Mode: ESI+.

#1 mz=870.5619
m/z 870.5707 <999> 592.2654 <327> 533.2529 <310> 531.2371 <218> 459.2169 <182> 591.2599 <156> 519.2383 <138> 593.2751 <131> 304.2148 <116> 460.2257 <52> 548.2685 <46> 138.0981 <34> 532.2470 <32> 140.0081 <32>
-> Not annotated. RT = 436 s Energy setting: 30.

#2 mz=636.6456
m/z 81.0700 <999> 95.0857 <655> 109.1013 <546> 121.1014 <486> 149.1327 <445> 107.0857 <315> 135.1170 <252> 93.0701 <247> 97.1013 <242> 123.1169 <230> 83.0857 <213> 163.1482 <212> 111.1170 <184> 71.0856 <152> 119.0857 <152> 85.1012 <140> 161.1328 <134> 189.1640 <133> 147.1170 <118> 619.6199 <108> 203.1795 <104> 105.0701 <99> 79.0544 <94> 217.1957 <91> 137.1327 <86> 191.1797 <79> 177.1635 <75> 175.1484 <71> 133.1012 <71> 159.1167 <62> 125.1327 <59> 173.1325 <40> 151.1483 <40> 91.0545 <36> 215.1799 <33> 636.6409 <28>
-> Best ion formula, uncertain: C45H82N+. This ion alone may not settle the call. RT = 526 s Energy setting: 30.
Annotated peaks: 636.6409: C45H82N+ precursor; 619.6199: C45H79+ (loss of NH3); 217.1957: C16H25+; 203.1795: C15H23+; 191.1797: C14H23+; 189.1640: C14H21+; 177.1635: C13H21+; 175.1484: C13H19+; 173.1325: C13H17+; 163.1482: C12H19+; 161.1328: C12H17+; 159.1167: C12H15+; 149.1327: C11H17+; 147.1170: C11H15+; 137.1327: C10H17+; 135.1170: C10H15+; 133.1012: C10H13+; 125.1327: C9H17+; 123.1169: C9H15+; 121.1014: C9H13+; 119.0857: C9H11+; 111.1170: C8H15+; 109.1013: C8H13+; 107.0857: C8H11+; 105.0701: C8H9+; 97.1013: C7H13+; 95.0857: C7H11+; 93.0701: C7H9+; 85.1012: C6H13+; 83.0857: C6H11+; 81.0700: C6H9+; 79.0544: C6H7+; 71.0856: C5H11+

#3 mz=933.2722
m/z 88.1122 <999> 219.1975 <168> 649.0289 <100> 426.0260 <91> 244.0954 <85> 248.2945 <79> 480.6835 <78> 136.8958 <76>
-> No confident match or formula. RT = 475 s Energy setting: 30.

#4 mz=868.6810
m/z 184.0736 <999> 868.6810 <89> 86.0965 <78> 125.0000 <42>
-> C50H95NO8P+; most likely C50H94NO8P as [M+H]+. No structure assigned. Likely class: Glycerophospholipids. RT = 424 s Energy setting: 30.
Annotated peaks: 868.6810: C50H95NO8P+ precursor; 184.0736: C5H15NO4P+; 125.0000: C2H6O4P+; 86.0965: C5H12N+

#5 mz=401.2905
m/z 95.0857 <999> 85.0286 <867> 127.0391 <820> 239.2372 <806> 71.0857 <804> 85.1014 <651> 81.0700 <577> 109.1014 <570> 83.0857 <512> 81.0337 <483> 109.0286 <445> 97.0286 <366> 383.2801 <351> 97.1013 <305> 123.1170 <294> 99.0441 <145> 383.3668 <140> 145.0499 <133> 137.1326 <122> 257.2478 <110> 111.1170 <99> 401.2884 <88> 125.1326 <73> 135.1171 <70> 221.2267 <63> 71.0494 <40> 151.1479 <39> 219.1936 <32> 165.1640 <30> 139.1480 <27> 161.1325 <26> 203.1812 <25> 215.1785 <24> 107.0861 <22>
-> Composition C22H41O6+; not identified further. RT = 496 s Energy setting: 30.
Annotated peaks: 401.2884: C22H41O6+ precursor; 383.2801: C22H39O5+ (loss of H2O); 257.2478: C16H33O2+ (loss of C6H8O4); 239.2372: C16H31O+ (loss of C6H10O5); 221.2267: C16H29+ (loss of C6H12O6); 145.0499: C6H9O4+; 137.1326: C10H17+; 135.1171: C10H15+; 127.0391: C6H7O3+; 125.1326: C9H17+; 123.1170: C9H15+; 111.1170: C8H15+; 109.1014: C8H13+; 109.0286: C6H5O2+; 99.0441: C5H7O2+; 97.1013: C7H13+; 97.0286: C5H5O2+; 95.0857: C7H11+; 85.1014: C6H13+; 85.0286: C4H5O2+; 83.0857: C6H11+; 81.0700: C6H9+; 81.0337: C5H5O+; 71.0857: C5H11+

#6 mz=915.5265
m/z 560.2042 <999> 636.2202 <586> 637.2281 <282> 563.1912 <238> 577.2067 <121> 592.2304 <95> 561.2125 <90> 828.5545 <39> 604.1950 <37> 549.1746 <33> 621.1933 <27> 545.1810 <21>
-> Unknown. RT = 392 s Energy setting: 30.

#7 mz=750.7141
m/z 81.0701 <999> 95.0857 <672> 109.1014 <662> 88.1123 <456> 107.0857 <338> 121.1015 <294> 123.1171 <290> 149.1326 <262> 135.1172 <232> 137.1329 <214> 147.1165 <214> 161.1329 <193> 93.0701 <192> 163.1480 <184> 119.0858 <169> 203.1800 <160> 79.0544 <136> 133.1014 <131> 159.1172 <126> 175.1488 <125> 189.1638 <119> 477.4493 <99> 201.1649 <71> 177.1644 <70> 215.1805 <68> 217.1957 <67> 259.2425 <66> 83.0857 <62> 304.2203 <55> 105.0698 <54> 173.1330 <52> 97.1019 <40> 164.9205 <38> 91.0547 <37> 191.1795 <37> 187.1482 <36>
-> Composition C51H92NO2+; not identified further. Likely class: Prenol lipids. RT = 625 s Energy setting: 30.
Annotated peaks: 259.2425: C19H31+; 217.1957: C16H25+; 215.1805: C16H23+; 203.1800: C15H23+; 201.1649: C15H21+; 189.1638: C14H21+; 177.1644: C13H21+; 175.1488: C13H19+; 173.1330: C13H17+; 163.1480: C12H19+; 161.1329: C12H17+; 159.1172: C12H15+; 149.1326: C11H17+; 147.1165: C11H15+; 137.1329: C10H17+; 135.1172: C10H15+; 133.1014: C10H13+; 123.1171: C9H15+; 121.1015: C9H13+; 119.0858: C9H11+; 109.1014: C8H13+; 107.0857: C8H11+; 105.0698: C8H9+; 95.0857: C7H11+; 93.0701: C7H9+; 83.0857: C6H11+; 81.0701: C6H9+; 79.0544: C6H7+

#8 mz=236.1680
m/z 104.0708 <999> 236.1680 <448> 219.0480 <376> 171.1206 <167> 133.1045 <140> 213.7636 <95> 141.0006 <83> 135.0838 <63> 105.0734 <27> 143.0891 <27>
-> Unassigned. RT = 581 s Energy setting: 30.

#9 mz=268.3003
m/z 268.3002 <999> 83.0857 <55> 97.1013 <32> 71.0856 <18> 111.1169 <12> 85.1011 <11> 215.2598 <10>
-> Composition C18H38N+; not identified further. RT = 551 s Energy setting: 30.
Annotated peaks: 268.3002: C18H38N+ precursor; 111.1169: C8H15+ (loss of C10H23N); 97.1013: C7H13+ (loss of C11H25N); 85.1011: C6H13+ (loss of C12H25N); 83.0857: C6H11+ (loss of C12H27N); 71.0856: C5H11+ (loss of C13H27N)

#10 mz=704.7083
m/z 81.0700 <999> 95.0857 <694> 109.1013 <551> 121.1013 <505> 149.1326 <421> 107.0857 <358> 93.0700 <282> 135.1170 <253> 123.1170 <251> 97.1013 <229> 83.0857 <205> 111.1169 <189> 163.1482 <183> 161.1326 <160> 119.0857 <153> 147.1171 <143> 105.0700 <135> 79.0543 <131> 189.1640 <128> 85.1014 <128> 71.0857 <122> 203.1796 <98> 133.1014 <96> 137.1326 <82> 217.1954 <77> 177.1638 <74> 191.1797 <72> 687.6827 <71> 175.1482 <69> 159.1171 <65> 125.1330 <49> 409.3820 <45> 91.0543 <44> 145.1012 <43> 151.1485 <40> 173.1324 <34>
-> Level 4: C50H86 | [M+NH4]+. RT = 573 s Energy setting: 30.
Annotated peaks: 687.6827: C50H87+ (loss of NH3); 217.1954: C16H25+; 203.1796: C15H23+; 191.1797: C14H23+; 189.1640: C14H21+; 177.1638: C13H21+; 175.1482: C13H19+; 163.1482: C12H19+; 161.1326: C12H17+; 159.1171: C12H15+; 151.1485: C11H19+; 149.1326: C11H17+; 147.1171: C11H15+; 145.1012: C11H13+; 137.1326: C10H17+; 135.1170: C10H15+; 133.1014: C10H13+; 125.1330: C9H17+; 123.1170: C9H15+; 121.1013: C9H13+; 119.0857: C9H11+; 111.1169: C8H15+; 109.1013: C8H13+; 107.0857: C8H11+; 105.0700: C8H9+; 97.1013: C7H13+; 95.0857: C7H11+; 93.0700: C7H9+; 91.0543: C7H7+; 85.1014: C6H13+; 83.0857: C6H11+; 81.0700: C6H9+; 79.0543: C6H7+; 71.0857: C5H11+

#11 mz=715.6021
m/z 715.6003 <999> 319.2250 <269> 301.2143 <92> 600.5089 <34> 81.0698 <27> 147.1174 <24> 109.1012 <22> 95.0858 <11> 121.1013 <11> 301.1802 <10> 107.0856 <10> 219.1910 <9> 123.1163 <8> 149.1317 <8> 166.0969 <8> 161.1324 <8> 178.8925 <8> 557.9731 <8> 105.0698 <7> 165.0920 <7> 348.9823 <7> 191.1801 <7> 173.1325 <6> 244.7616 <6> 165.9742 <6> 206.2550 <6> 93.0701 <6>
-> C47H80NaO3+; most likely C47H80O3 as [M+Na]+. No structure assigned. Likely class: Steroids and steroid derivatives. This ion alone may not settle the call. RT = 519 s Energy setting: 30.
Annotated peaks: 715.6003: C47H80NaO3+ precursor; 319.2250: C18H32NaO3+; 301.2143: C18H30NaO2+; 147.1174: C11H15+; 121.1013: C9H13+; 109.1012: C8H13+; 95.0858: C7H11+; 81.0698: C6H9+

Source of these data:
Source: Arabidopsis thaliana
Mass spectrometer: Thermo Q Exactive HF hybrid Orbitrap
Material: plant tissue
Method: lipidomics, CSH C18, positive mode
Project: Arabidopsis Nit1 knockout metabolomics
